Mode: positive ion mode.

Scan(title=1, pepmass=136.0617, charge_state="1+", peaks={67.0290: (1, "C3H3N2+ loss of C2H3N3"), 92.0242: (3, "C4H2N3+ loss of CH4N2"), 94.0399: (4, "C4H4N3+ loss of CH2N2"), 109.0508: (1, "C4H5N4+ loss of HCN"), 119.0352: (20, "C5H3N4+ loss of NH3"), 136.0618: (100, "C5H6N5+ precursor")})
Interpretation: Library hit: Adenine; C5H5N5; [M+H]+; [nH]1cnc2c(N)ncnc12. Class: Organoheterocyclic compounds > Imidazopyrimidines. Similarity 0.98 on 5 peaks. Retention 5.5 min. CE 35.

Scan(title=2, pepmass=129.1022, charge_state="1+", peaks={56.0496: (4, "C3H6N+ loss of C3H7NO"), 58.0651: (18, "C3H8N+ loss of C3H5NO"), 59.0603: (13, "C2H7N2+ loss of C4H6O"), 68.0495: (7, "C4H6N+ loss of C2H7NO"), 70.0651: (6, "C4H8N+ loss of C2H5NO"), 71.0491: (7, "C4H7O+ loss of C2H6N2"), 81.9271: 3, 84.8954: 2, 85.0760: (3, "C4H9N2+ loss of C2H4O"), 86.0602: (4, "C4H8NO+ loss of C2H5N"), 87.0916: (20, "C4H11N2+ loss of C2H2O"), 99.0916: (4, "C5H11N2+ loss of CH2O"), 101.0709: (3, "C4H9N2O+ loss of C2H4"), 101.1073: (55, "C5H13N2+ loss of CO"), 111.0916: (21, "C6H11N2+ loss of H2O"), 129.1023: (100, "C6H13N2O+ precursor")})
Interpretation: Ion C6H13N2O+, likely [M+H]+ of C6H12N2O; structure open. Retention 5.5 min. CE 35.
Candidates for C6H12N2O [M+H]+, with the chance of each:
4-methylpiperazine-1-carbaldehyde, CN1CCN(C=O)CC1, p=0.35
1-Acetylpiperazine, CC(=O)N1CCNCC1, p=0.04
other, p=0.61

Scan(title=3, pepmass=101.0709, charge_state="1+", peaks={54.0337: 1, 56.0494: (14, "C3H6N+ loss of CH3NO"), 58.0651: (5, "C3H8N+ loss of HNCO"), 59.0603: (9, "C2H7N2+ loss of C2H2O"), 60.0443: (4, "C2H6NO+ loss of C2H3N"), 60.0459: 1, 72.0443: (3, "C3H6NO+ loss of CH3N"), 83.0603: (14, "C4H7N2+ loss of H2O"), 84.0443: (27, "C4H6NO+ loss of NH3"), 99.0918: 1, 101.0710: (100, "C4H9N2O+ precursor")})
Interpretation: Ion C4H9N2O+, likely [M+H]+ of C4H8N2O; structure open. Retention 5.5 min. CE 35.

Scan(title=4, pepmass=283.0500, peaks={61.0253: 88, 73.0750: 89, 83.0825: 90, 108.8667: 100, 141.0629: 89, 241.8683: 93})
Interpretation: Not annotated. Retention 5.5 min. CE 35.

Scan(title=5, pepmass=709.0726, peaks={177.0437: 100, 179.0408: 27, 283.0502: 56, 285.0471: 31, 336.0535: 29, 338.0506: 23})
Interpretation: Unknown. Retention 5.5 min. CE 35.

Scan(title=6, pepmass=131.1178, charge_state="1+", peaks={56.0495: (4, "C3H6N+ loss of C3H9NO"), 58.0652: (2, "C3H8N+ loss of C3H7NO"), 70.0651: (9, "C4H8N+ loss of C2H7NO"), 72.0444: 3, 72.0808: 2, 84.0683: 3, 84.0808: (3, "C5H10N+ loss of CH5NO"), 85.0761: 2, 86.0601: 4, 87.0916: 2, 88.0758: (17, "C4H10NO+ loss of C2H5N"), 93.0364: 1, 108.8669: 1, 113.0708: 2, 113.1073: (3, "C6H13N2+ loss of H2O"), 114.0550: 2, 129.1024: 4, 131.1181: (100, "C6H15N2O+ precursor")})
Interpretation: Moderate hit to 1-Piperazineethanol, OCCN1CCNCC1; C6H14N2O as [M+H]+. The formula is firmer than the structure. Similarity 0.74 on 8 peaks. Retention 5.5 min. CE 35.

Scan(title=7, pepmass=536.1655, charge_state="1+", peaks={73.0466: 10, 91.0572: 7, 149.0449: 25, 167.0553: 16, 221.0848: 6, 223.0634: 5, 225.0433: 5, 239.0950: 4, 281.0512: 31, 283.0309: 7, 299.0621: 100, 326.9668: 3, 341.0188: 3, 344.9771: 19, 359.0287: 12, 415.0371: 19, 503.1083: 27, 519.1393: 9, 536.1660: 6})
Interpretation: Unknown. Retention 5.5 min. CE 35.

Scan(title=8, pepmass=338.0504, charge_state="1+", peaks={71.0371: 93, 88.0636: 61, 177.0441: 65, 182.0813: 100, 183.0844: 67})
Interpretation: No confident match or formula. Retention 5.5 min. CE 35.

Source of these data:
Organism: Homo sapiens
Acquired on: Thermo Orbitrap Fusion Lumos Tribrid
Clinical group: leukemia
Material: pre-infusion CD19 CAR-T cells
Method: HILIC positive mode
Sample: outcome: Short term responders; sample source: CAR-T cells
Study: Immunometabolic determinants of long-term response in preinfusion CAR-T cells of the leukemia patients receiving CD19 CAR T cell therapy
